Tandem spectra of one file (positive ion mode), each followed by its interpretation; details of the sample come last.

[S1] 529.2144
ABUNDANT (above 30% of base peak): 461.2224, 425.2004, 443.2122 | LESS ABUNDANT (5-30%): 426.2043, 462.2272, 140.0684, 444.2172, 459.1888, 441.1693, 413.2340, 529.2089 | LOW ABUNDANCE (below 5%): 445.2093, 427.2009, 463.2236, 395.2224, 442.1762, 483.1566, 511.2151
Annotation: Unknown. Observed at 344 s.

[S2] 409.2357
ABUNDANT (above 30% of base peak): 409.2356 [C24H34NaO4+ precursor] | LESS ABUNDANT (5-30%): 323.2380 [C23H31O+], 109.0655 [C7H9O+], 355.2628 | LOW ABUNDANCE (below 5%): 351.2363, 145.1012 [C11H13+], 199.1490 [C15H19+], 356.2617, 352.2368 [C22H33NaO2+•], 159.1172 [C12H15+], 213.1645 [C16H21+], 157.1004 [C12H13+], 369.2428 [C24H33O3+], 407.1943, 333.2190 [C22H30NaO+], 107.0855 [C8H11+], 324.2388, 161.1325 [C12H17+]
Annotation: The ion is C24H34NaO4+. This ion alone may not settle the call. Confidence 0.93. Observed at 346 s.

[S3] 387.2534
ABUNDANT (above 30% of base peak): 323.2372 [C23H31O+], 109.0646, 351.2324 [C24H31O2+], 97.0649, 369.2430 [C24H33O3+], 199.1481 [C15H19+], 145.1010 [C11H13+], 123.0805 [C8H11O+] | LESS ABUNDANT (5-30%): 333.2224 [C24H29O+], 159.1173 [C12H15+], 209.1323 [C16H17+], 147.1168 [C11H15+], 197.1330 [C15H17+], 211.1480 [C16H19+], 213.1640 [C16H21+], 227.1434 [C16H19O+], 324.2410, 227.1803 [C17H23+]
Annotation: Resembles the [M+H-H2O]+ spectrum of 12-Ketolithocholic acid (CC(CCC(=O)O)C1CCC2C3CCC4CC(O)CCC4(C)C3CC(=O)C12C, m/z 373.2737); the precursor differs by +O -H2. Ion formula C24H35O4+. Treat the relationship as a lead only. Observed at 346 s.

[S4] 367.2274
ABUNDANT (above 30% of base peak): 121.0657 [C8H9O+], 173.0957 [C12H13O+], 147.0816, 135.0814 [C9H11O+], 225.1271 [C16H17O+] | LESS ABUNDANT (5-30%): 145.1014 [C11H13+], 187.1508, 171.0798 [C12H11O+], 147.1163 [C11H15+], 161.0943, 211.1126 [C15H15O+], 199.1493, 105.0688, 175.1114 [C12H15O+], 321.2197, 143.0856 [C11H11+], 171.1174 [C13H15+], 199.1109 [C14H15O+]
Annotation: The ion is C24H31O3+. Confidence 1.00. Observed at 335 s.

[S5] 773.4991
ABUNDANT (above 30% of base peak): 369.2430 [C24H33O3+], 387.2536 [C24H35O4+], 323.2375 [C23H31O+] | LESS ABUNDANT (5-30%): 370.2464, 351.2320 [C24H31O2+], 388.2568, 324.2415, 333.2222 [C24H29O+], 352.2363 | LOW ABUNDANCE (below 5%): 371.2487, 97.0648, 305.2267, 389.2602, 334.2257, 109.0648, 311.2030, 173.0968, 147.0805
Annotation: The ion is C48H69O8+. Likely class: Steroids and steroid derivatives. Confidence 0.93. Observed at 345 s.

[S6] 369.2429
ABUNDANT (above 30% of base peak): 323.2380 [C23H31O+], 199.1487 [C15H19+], 145.1014 [C11H13+], 213.1638 [C16H21+], 109.0650 [C7H9O+], 161.1334 [C12H17+], 197.1329 [C15H17+], 324.2445 [C23H32O+•], 147.1175 [C11H15+] | LESS ABUNDANT (5-30%): 209.1330 [C16H17+], 351.2324 [C24H31O2+], 227.1783, 171.1174 [C13H15+], 369.2401 [C24H33O3+ precursor], 227.1430 [C16H19O+], 305.2265, 185.1332 [C14H17+], 123.0807 [C8H11O+]
Annotation: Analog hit: 12-Ketolithocholic acid | CC(CCC(=O)O)C1CCC2C3CCC4CC(O)CCC4(C)C3CC(=O)C12C | [M+H-2H2O]+ | delta +13.9793 | +O -H2. That gives C24H33O3+. Treat the relationship as a lead only. Possibly an in-source product of S3. Observed at 346 s.

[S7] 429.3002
ABUNDANT (above 30% of base peak): 429.3004 [C27H41O4+ precursor], 286.1918 [C19H26O2+•], 411.2896 [C27H39O3+], 393.2787 [C27H37O2+] | LESS ABUNDANT (5-30%): 412.2936, 287.1977, 267.1745 [C19H23O+], 269.1899 [C19H25O+], 249.1648, 285.1852 [C19H25O2+], 268.1773, 383.2968, 413.3010, 395.2934, 109.1015 [C8H13+], 394.2831, 133.0991, 255.1725
Annotation: The ion is C27H41O4+. Confidence 0.98. Observed at 357 s.

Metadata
Sample origin: Acinonyx jubatus
Acquired on: maXis
Study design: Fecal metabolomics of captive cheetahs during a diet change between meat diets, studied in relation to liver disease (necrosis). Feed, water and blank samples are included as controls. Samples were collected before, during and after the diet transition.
Material: feces
Treatment: diet change to new meat diet
Health: healthy
Time: DAY 4
Method: C18 positive ESI maXis
Study: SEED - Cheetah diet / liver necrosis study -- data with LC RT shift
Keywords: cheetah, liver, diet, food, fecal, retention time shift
